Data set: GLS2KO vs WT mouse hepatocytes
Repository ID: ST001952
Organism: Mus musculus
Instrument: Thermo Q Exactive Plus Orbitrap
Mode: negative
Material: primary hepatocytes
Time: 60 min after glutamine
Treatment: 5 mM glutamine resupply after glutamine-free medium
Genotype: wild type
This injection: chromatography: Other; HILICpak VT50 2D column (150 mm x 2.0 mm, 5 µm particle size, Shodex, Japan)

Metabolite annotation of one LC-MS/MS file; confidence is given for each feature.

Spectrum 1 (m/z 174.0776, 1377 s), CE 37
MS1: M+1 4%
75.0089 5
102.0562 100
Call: Likely formula C7H13NO4 ([M-H]-, ion C7H12NO4-). Class: Carboxylic acids and derivatives. Estimated probability 0.98.
Peaks:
m/z 75.0089 C2H3O3- loss of C5H9NO
m/z 102.0562 C4H8NO2- loss of C3H4O2

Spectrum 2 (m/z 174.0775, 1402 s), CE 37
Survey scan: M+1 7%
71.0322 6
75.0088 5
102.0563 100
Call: Likely formula C7H13NO4 ([M-H]-, ion C7H12NO4-). Class: Carboxylic acids and derivatives. Estimated probability 0.98.
Peaks:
m/z 75.0088 C2H3O3- loss of C5H9NO
m/z 102.0563 C4H8NO2- loss of C3H4O2

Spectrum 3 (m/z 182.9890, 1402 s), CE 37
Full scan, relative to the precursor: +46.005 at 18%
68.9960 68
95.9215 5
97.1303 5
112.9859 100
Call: Composition C3HF6O2-; not identified further. Class: Organooxygen compounds. Estimated probability 0.92.
Peaks:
m/z 68.9960 CF3- loss of C2HF3O2
m/z 112.9859 C2F3O2- loss of CHF3

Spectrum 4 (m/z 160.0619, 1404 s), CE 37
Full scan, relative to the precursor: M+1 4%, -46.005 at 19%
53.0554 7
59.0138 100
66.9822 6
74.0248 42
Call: Composition C6H10NO4-; not identified further. Estimated probability 1.00.
Peaks:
m/z 59.0138 C2H3O2- loss of C4H7NO2
m/z 74.0248 C2H4NO2- loss of C4H6O2

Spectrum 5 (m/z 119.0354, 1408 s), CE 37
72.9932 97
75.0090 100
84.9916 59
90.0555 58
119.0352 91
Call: Composition C4H7O4-; not identified further. Estimated probability 1.00.
Peaks:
m/z 72.9932 C2HO3- loss of C2H6O
m/z 75.0090 C2H3O3- loss of C2H4O
m/z 119.0352 C4H7O4- (precursor)
